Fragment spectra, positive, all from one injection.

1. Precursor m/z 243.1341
{84.045, 78} [C4H6NO+] {86.097, 100} [C5H12N+] {129.066, 41} [C5H9N2O2+] {132.102, 47} [C6H14NO2+] {137.060, 4} {151.075, 3} {165.055, 4} {169.134, 5} [C9H17N2O+] {179.071, 3} {183.065, 2} {197.082, 2} {197.129, 97} [C10H17N2O2+] {199.106, 3} {207.102, 3} {225.077, 2} {243.135, 9} [C11H19N2O4+ precursor]
-> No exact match. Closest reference: Pyroglutamylvaline, CC(C)C(NC(=O)C1CCC(=O)N1)C(=O)O ([M+H]+ 229.1183), shifted by +14.0157 (+CH2). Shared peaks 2, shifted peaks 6. That gives C11H18N2O4 ([M+H]+). Most simply one more CH2 (methylated form or homolog), position undetermined. The link is tentative. tR 252 s.

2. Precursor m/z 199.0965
{79.054, 10} [C6H7+] {85.029, 5} {91.054, 21} [C7H7+] {93.070, 59} [C7H9+] {95.049, 3} {107.049, 14} [C7H7O+] {107.086, 13} [C8H11+] {117.070, 25} [C9H9+] {119.086, 4} [C9H11+] {121.065, 13} [C8H9O+] {125.096, 4} [C8H13O+] {135.081, 100} [C9H11O+] {139.075, 3} {145.065, 10} [C10H9O+] {153.091, 31} [C9H13O2+] {163.075, 75} [C10H11O2+] {181.086, 17} [C10H13O3+] {199.097, 52} [C10H15O4+ precursor]
-> Level 3: related to the [M+H]+ ion of Alyxialactone, CC1C(O)CC2C(CO)C(=O)OCC12, with -H2 (-2.0157 Da). 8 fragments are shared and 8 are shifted. Likely C10H14O4, observed as [M+H]+. Suggests two fewer hydrogens (one more ring or double bond). The scaffold is a hypothesis. tR 259 s.

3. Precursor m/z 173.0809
{79.054, 18} [C6H7+] {85.065, 100} [C5H9O+] {95.049, 49} [C6H7O+] {109.065, 3} {113.060, 60} [C6H9O2+] {123.044, 98} [C7H7O2+] {127.075, 65} [C7H11O2+] {141.055, 14} [C7H9O3+] {150.014, 3} {155.070, 9} [C8H11O3+] {159.065, 14} [C7H11O4+] {173.081, 5} [C8H13O4+ precursor]
-> Ion formula C8H13O4+; adduct and structure open. tR 265 s.

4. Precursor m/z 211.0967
{83.049, 10} [C5H7O+] {91.054, 5} [C7H7+] {95.049, 12} [C6H7O+] {105.070, 7} [C8H9+] {109.065, 6} [C7H9O+] {111.044, 21} {119.086, 15} [C9H11+] {123.081, 7} [C8H11O+] {133.065, 4} {137.060, 5} [C8H9O2+] {137.096, 9} [C9H13O+] {147.081, 36} [C10H11O+] {151.076, 16} [C9H11O2+] {165.091, 100} [C10H13O2+] {175.076, 9} [C11H11O2+] {183.102, 11} [C10H15O3+] {193.086, 51} [C11H13O3+] {211.096, 11} [C11H15O4+ precursor]
-> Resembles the [M+H]+ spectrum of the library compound (CC(C(=O)O)=C1CCC2(C)CCC(=O)C(C)C2C1=O, m/z 265.1434); the precursor differs by -C4H6. (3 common, 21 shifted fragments) That gives C11H14O4 ([M+H]+). The formula is firmer than the structure. tR 276 s.

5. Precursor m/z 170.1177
{79.054, 44} [C6H7+] {81.070, 14} [C6H9+] {83.086, 58} [C6H11+] {86.060, 13} [C4H8NO+] {93.070, 19} [C7H9+] {97.101, 100} [C7H13+] {100.076, 7} [C5H10NO+] {100.112, 14} [C6H14N+] {107.086, 91} [C8H11+] {109.101, 10} [C8H13+] {124.084, 11} {124.112, 50} [C8H14N+] {125.096, 86} [C8H13O+] {135.080, 39} [C9H11O+] {142.123, 27} [C8H16NO+] {152.107, 8} [C9H14NO+] {153.091, 15} [C9H13O2+] {170.118, 56} [C9H16NO2+ precursor]
-> Ion formula C9H16NO2+; adduct and structure open. tR 285 s.

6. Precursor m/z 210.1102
{81.070, 1} [C6H9+] {95.086, 2} [C7H11+] {105.070, 1} [C8H9+] {109.065, 1} [C7H9O+] {122.060, 1} [C7H8NO+] {123.081, 7} [C8H11O+] {136.076, 1} [C8H10NO+] {150.091, 1} [C9H12NO+] {151.076, 6} [C9H11O2+] {164.016, 1} {164.069, 1} [C7H11NNaO2+] {164.106, 1} {169.086, 11} [C9H13O3+] {178.051, 1} {192.011, 1} {192.101, 2} {192.138, 1} {210.110, 100} [C9H17NNaO3+ precursor]
-> C9H17NNaO3+; most likely C9H17NO3 as [M+Na]+. No structure assigned. Likely class: Fatty Acyls. This ion alone may not settle the call. tR 285 s.

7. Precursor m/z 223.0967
{79.054, 5} [C6H7+] {93.070, 6} [C7H9+] {95.049, 7} [C6H7O+] {105.070, 9} [C8H9+] {117.070, 6} [C9H9+] {121.065, 96} [C8H9O+] {131.086, 8} [C10H11+] {133.065, 12} [C9H9O+] {135.081, 14} [C9H11O+] {149.096, 12} [C10H13O+] {159.081, 6} [C11H11O+] {161.060, 11} [C10H9O2+] {163.076, 50} [C10H11O2+] {177.091, 39} [C11H13O2+] {179.070, 22} [C10H11O3+] {181.086, 100} [C10H13O3+] {205.085, 20} [C12H13O3+] {223.095, 27} [C12H15O4+ precursor]
-> Ion formula C12H15O4+; adduct and structure open. tR 281 s.

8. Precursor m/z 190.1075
{79.054, 7} [C6H7+] {85.065, 38} [C5H9O+] {95.049, 18} [C6H7O+] {113.060, 40} [C6H9O2+] {123.044, 100} [C7H7O2+] {127.075, 88} [C7H11O2+] {141.055, 20} [C7H9O3+] {155.070, 43} [C8H11O3+] {159.065, 48} [C7H11O4+] {173.081, 87} [C8H13O4+]
-> C8H16NO4+; most likely C8H12O4 as [M+NH4]+. No structure assigned. tR 266 s.
Possible structures for C8H12O4 [M+NH4]+ (probability): 0.07 methyl 5,5-dimethyl-2-oxooxolane-3-carboxylate, COC(=O)C1CC(C)(C)OC1=O; 0.03 methyl (2R,3R)-2,3-dimethyl-5-oxooxolane-2-carboxylate, COC(=O)C1(C)OC(=O)CC1C; 0.90 none of these

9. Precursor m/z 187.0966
{79.054, 15} [C6H7+] {81.070, 28} [C6H9+] {85.065, 3} {95.049, 3} {95.086, 44} [C7H11+] {105.070, 13} [C8H9+] {123.080, 100} [C8H11O+] {127.075, 3} {141.091, 17} [C8H13O2+] {151.075, 19} [C9H11O2+] {169.086, 10} [C9H13O3+] {187.097, 8} [C9H15O4+ precursor]
-> Ion formula C9H15O4+; adduct and structure open. tR 291 s.

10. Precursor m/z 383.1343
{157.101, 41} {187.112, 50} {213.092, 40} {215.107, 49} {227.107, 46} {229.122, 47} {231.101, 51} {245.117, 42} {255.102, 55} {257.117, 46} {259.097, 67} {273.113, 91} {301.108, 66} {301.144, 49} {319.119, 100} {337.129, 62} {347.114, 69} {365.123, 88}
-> No annotation. tR 276 s.

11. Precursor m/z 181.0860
{79.054, 24} [C6H7+] {81.070, 13} [C6H9+] {83.086, 10} [C6H11+] {91.054, 14} [C7H7+] {93.070, 52} [C7H9+] {107.049, 7} [C7H7O+] {107.086, 22} [C8H11+] {109.101, 22} [C8H13+] {111.044, 9} [C6H7O2+] {111.081, 41} [C7H11O+] {117.070, 18} [C9H9+] {119.086, 6} [C9H11+] {125.096, 7} [C8H13O+] {135.081, 100} [C9H11O+] {139.075, 49} [C8H11O2+] {153.091, 83} [C9H13O2+] {163.075, 9} [C10H11O2+] {181.086, 33} [C10H13O3+ precursor]
-> Ion formula C10H13O3+; adduct and structure open. tR 273 s.

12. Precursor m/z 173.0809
{79.054, 8} [C6H7+] {81.070, 72} [C6H9+] {85.065, 83} [C5H9O+] {91.054, 12} [C7H7+] {95.049, 8} [C6H7O+] {95.086, 8} [C7H11+] {97.065, 32} [C6H9O+] {109.065, 86} [C7H9O+] {111.044, 5} [C6H7O2+] {113.060, 26} [C6H9O2+] {122.019, 5} {123.080, 7} {127.075, 98} [C7H11O2+] {137.060, 35} [C8H9O2+] {141.091, 26} {150.014, 7} {155.070, 100} [C8H11O3+] {173.081, 8} [C8H13O4+ precursor]
-> Ion formula C8H13O4+; adduct and structure open. tR 251 s.

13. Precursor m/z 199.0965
{79.054, 11} [C6H7+] {85.029, 5} {91.054, 22} [C7H7+] {93.070, 62} [C7H9+] {95.049, 3} {107.049, 14} [C7H7O+] {107.086, 14} [C8H11+] {117.070, 25} [C9H9+] {119.086, 4} [C9H11+] {121.065, 12} [C8H9O+] {125.096, 4} [C8H13O+] {135.081, 100} [C9H11O+] {139.076, 3} {145.065, 10} [C10H9O+] {153.091, 29} [C9H13O2+] {163.076, 72} [C10H11O2+] {181.086, 16} [C10H13O3+] {199.097, 48} [C10H15O4+ precursor]
-> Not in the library, but it fragments like Alyxialactone (CC1C(O)CC2C(CO)C(=O)OCC12) offset by -2.0157 = -H2. 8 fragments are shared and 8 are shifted. Likely C10H14O4, observed as [M+H]+. Likely change: two fewer hydrogens (one more ring or double bond). The link is tentative. tR 264 s.

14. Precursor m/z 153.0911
{79.054, 31} [C6H7+] {83.049, 12} [C5H7O+] {83.086, 13} [C6H11+] {91.054, 10} [C7H7+] {93.070, 91} [C7H9+] {95.049, 39} [C6H7O+] {97.065, 48} [C6H9O+] {107.049, 38} [C7H7O+] {107.086, 74} [C8H11+] {109.065, 6} [C7H9O+] {111.044, 22} [C6H7O2+] {111.080, 27} [C7H11O+] {117.070, 8} [C9H9+] {119.036, 6} {125.060, 70} [C7H9O2+] {135.080, 100} [C9H11O+] {143.070, 19} {153.091, 46} [C9H13O2+ precursor]
-> Ion formula C9H13O2+; adduct and structure open. May be an in-source fragment. tR 282 s.

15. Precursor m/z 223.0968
{107.086, 10} [C8H11+] {111.044, 9} {117.070, 18} [C9H9+] {121.065, 17} [C8H9O+] {121.101, 9} [C9H13+] {131.086, 14} [C10H11+] {135.081, 17} [C9H11O+] {149.096, 19} [C10H13O+] {159.081, 16} [C11H11O+] {163.075, 21} [C10H11O2+] {163.112, 11} {177.091, 100} [C11H13O2+] {177.127, 18} {181.086, 15} {195.101, 11} [C11H15O3+] {205.086, 54} [C12H13O3+] {205.123, 9} {223.094, 30}
-> Level 3: related to the [M+H]+ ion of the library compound, CC(C(=O)O)=C1CCC2(C)CCC(=O)C(C)C2C1=O, with -C3H6 (-42.0470 Da). (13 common, 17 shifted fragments) That gives C12H14O4 ([M+H]+). The link is tentative. tR 275 s.

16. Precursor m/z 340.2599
{96.081, 25} [C6H10N+] {113.107, 12} [C6H13N2+] {114.091, 26} [C6H12NO+] {209.165, 57} [C12H21N2O+] {226.192, 6} [C12H24N3O+] {227.176, 24} [C12H23N2O2+] {228.160, 2} {322.249, 100} [C18H32N3O2+] {340.260, 83} [C18H34N3O3+ precursor]
-> Ion formula C18H34N3O3+; adduct and structure open. Likely class: Lactams. tR 261 s.

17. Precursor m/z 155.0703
{79.054, 4} [C6H7+] {81.070, 30} [C6H9+] {83.049, 4} [C5H7O+] {85.065, 22} [C5H9O+] {95.049, 3} {109.065, 35} [C7H9O+] {127.075, 100} [C7H11O2+] {137.060, 3} {155.070, 8} [C8H11O3+ precursor]
-> Ion formula C8H11O3+; adduct and structure open. tR 281 s.

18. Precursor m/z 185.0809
{79.054, 4} {81.070, 2} {83.049, 2} {97.065, 86} [C6H9O+] {111.044, 38} [C6H7O2+] {125.060, 100} [C7H9O2+] {135.044, 2} {139.075, 2} {143.070, 4} {153.055, 17} [C8H9O3+] {157.086, 9} [C8H13O3+]
-> Ion formula C9H13O4+; adduct and structure open. tR 279 s.

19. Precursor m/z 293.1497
{124.076, 6} [C7H10NO+] {136.076, 8} [C8H10NO+] {159.080, 7} [C11H11O+] {173.096, 7} [C12H13O+] {202.123, 13} [C13H16NO+] {204.139, 13} [C13H18NO+] {220.098, 8} [C12H14NO3+] {230.118, 9} [C14H16NO2+] {243.114, 10} [C14H15N2O2+] {247.098, 7} {247.143, 13} {248.128, 45} [C14H18NO3+] {258.113, 7} [C15H16NO3+] {261.124, 28} [C14H17N2O3+] {275.100, 7} {275.138, 25} [C15H19N2O3+] {276.124, 15} [C15H18NO4+] {293.151, 100} [C15H21N2O4+ precursor]
-> C15H21N2O4+; most likely C15H20N2O4 as [M+H]+. No structure assigned. tR 263 s.
Possible structures for C15H20N2O4 [M+H]+ (probability): 0.06 Bripiodionen, CC(C)C1OC(=C2C(=O)C(CC(N)=O)N=C2O)C=CC1C; 0.05 Epiderstatin, CC1CC(C)C(O)=NC1=CC(=O)CC1CC(=O)N=C(O)C1; 0.89 none of these

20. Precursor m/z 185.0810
{79.054, 4} [C6H7+] {83.049, 3} {93.070, 4} {97.065, 40} [C6H9O+] {107.086, 2} {111.044, 22} [C6H7O2+] {113.060, 4} {121.065, 3} {121.101, 4} {125.060, 100} [C7H9O2+] {125.096, 5} {139.075, 8} [C8H11O2+] {139.112, 2} {143.070, 41} [C7H11O3+] {153.055, 52} [C8H9O3+] {167.070, 2} {167.107, 3}
-> Ion formula C9H13O4+; adduct and structure open. tR 272 s.

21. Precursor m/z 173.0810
{79.054, 18} [C6H7+] {81.070, 5} [C6H9+] {85.065, 100} [C5H9O+] {95.049, 50} [C6H7O+] {95.086, 2} {109.065, 7} [C7H9O+] {113.060, 63} [C6H9O2+] {122.019, 6} {123.044, 93} [C7H7O2+] {127.075, 67} [C7H11O2+] {137.060, 4} {141.055, 14} [C7H9O3+] {150.014, 10} {155.070, 11} [C8H11O3+] {159.065, 13} [C7H11O4+] {173.081, 5} [C8H13O4+ precursor]
-> Ion formula C8H13O4+; adduct and structure open. tR 271 s.

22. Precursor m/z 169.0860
{79.054, 10} [C6H7+] {81.070, 16} [C6H9+] {91.054, 5} [C7H7+] {95.049, 19} [C6H7O+] {95.086, 42} [C7H11+] {105.070, 19} [C8H9+] {107.086, 3} {109.065, 29} [C7H9O+] {123.080, 100} [C8H11O+] {133.065, 8} [C9H9O+] {141.091, 7} [C8H13O2+] {151.075, 37} [C9H11O2+] {169.086, 54} [C9H13O3+ precursor]
-> Ion formula C9H13O3+; adduct and structure open. tR 286 s.

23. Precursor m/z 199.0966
{79.054, 6} [C6H7+] {81.070, 4} {85.029, 3} {91.054, 5} [C7H7+] {93.070, 15} [C7H9+] {95.049, 3} {97.101, 3} {107.086, 18} [C8H11+] {111.044, 4} {117.070, 5} [C9H9+] {121.065, 4} {125.096, 79} [C8H13O+] {135.080, 19} [C9H11O+] {139.075, 8} [C8H11O2+] {153.091, 100} [C9H13O2+] {163.075, 9} [C10H11O2+] {181.086, 11} [C10H13O3+] {199.098, 5} [C10H15O4+ precursor]
-> Ion formula C10H15O4+; adduct and structure open. tR 290 s.

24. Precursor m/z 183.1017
{79.054, 18} [C6H7+] {81.070, 5} [C6H9+] {83.086, 6} [C6H11+] {93.070, 8} [C7H9+] {95.086, 18} [C7H11+] {99.044, 82} [C5H7O2+] {101.023, 13} [C4H5O3+] {105.070, 8} [C8H9+] {109.065, 9} [C7H9O+] {109.101, 7} [C8H13+] {113.964, 5} {119.086, 30} [C9H11+] {121.065, 8} [C8H9O+] {123.081, 38} [C8H11O+] {137.096, 58} [C9H13O+] {147.081, 11} [C10H11O+] {165.091, 100} [C10H13O2+] {183.101, 13} [C10H15O3+ precursor]
-> Ion formula C10H15O3+; adduct and structure open. tR 288 s.

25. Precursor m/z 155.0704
{79.054, 10} [C6H7+] {81.070, 56} [C6H9+] {85.065, 39} [C5H9O+] {91.054, 35} [C7H7+] {93.070, 3} {95.049, 34} [C6H7O+] {109.065, 90} [C7H9O+] {111.044, 3} {111.080, 2} {113.060, 56} [C6H9O2+] {113.964, 4} {127.075, 18} [C7H11O2+] {137.060, 53} [C8H9O2+] {155.070, 100} [C8H11O3+ precursor]
-> Ion formula C8H11O3+; adduct and structure open. tR 256 s.

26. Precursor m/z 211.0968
{79.054, 18} [C6H7+] {95.049, 6} [C6H7O+] {95.086, 6} {105.070, 9} [C8H9+] {107.049, 8} [C7H7O+] {109.065, 9} [C7H9O+] {119.086, 8} {123.081, 29} {133.065, 12} {137.096, 11} {147.081, 20} {151.076, 100} [C9H11O2+] {165.091, 43} [C10H13O2+] {169.086, 75} [C9H13O3+] {175.076, 8} [C11H11O2+] {183.102, 6} {193.086, 35} [C11H13O3+] {211.096, 26} [C11H15O4+ precursor]
-> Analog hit: 3-hydroxy-4,6-nonadienoic acid | CCC=CC=CC(O)CC(=O)O | [M+H-H2O]+ | delta +58.0055 | +C2H2O2. (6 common, 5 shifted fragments) Ion formula C11H15O4+. The link is tentative. tR 263 s.

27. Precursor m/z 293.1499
{159.117, 4} [C12H15+] {173.095, 3} [C12H13O+] {187.075, 3} [C12H11O2+] {187.112, 3} [C13H15O+] {201.089, 3} {203.058, 5} {203.105, 3} {229.133, 3} [C14H17N2O+] {230.118, 3} [C14H16NO2+] {247.098, 3} {247.144, 8} [C14H19N2O2+] {248.128, 6} [C14H18NO3+] {257.126, 3} {261.124, 12} [C14H17N2O3+] {275.102, 5} {275.139, 48} [C15H19N2O3+] {276.123, 6} [C15H18NO4+] {293.150, 100} [C15H21N2O4+ precursor]
-> Ion formula C15H21N2O4+; adduct and structure open. tR 251 s.

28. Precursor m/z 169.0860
{79.054, 3} {81.070, 18} [C6H9+] {83.049, 4} {93.070, 3} {95.049, 6} [C6H7O+] {95.086, 39} [C7H11+] {99.080, 4} [C6H11O+] {105.070, 4} [C8H9+] {109.065, 27} [C7H9O+] {111.044, 4} {123.080, 39} [C8H11O+] {127.075, 3} {137.060, 3} {141.091, 100} [C8H13O2+] {151.075, 6} [C9H11O2+] {169.086, 10} [C9H13O3+ precursor]
-> Ion formula C9H13O3+; adduct and structure open. tR 263 s.

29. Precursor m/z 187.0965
{79.054, 12} [C6H7+] {81.070, 28} [C6H9+] {95.049, 6} [C6H7O+] {95.086, 41} [C7H11+] {105.070, 13} [C8H9+] {109.065, 10} [C7H9O+] {123.080, 100} [C8H11O+] {127.075, 10} [C7H11O2+] {133.065, 3} {137.060, 3} {141.091, 21} [C8H13O2+] {151.075, 24} [C9H11O2+] {169.086, 27} [C9H13O3+] {187.097, 6} [C9H15O4+ precursor]
-> Ion formula C9H15O4+; adduct and structure open. tR 284 s.

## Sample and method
Source given for the study: environmental samples
Mass spectrometer: Q Exactive
Sample: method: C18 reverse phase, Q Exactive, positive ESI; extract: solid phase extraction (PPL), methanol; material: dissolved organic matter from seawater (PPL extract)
Dataset: Lab ETNP 2017 and 2018
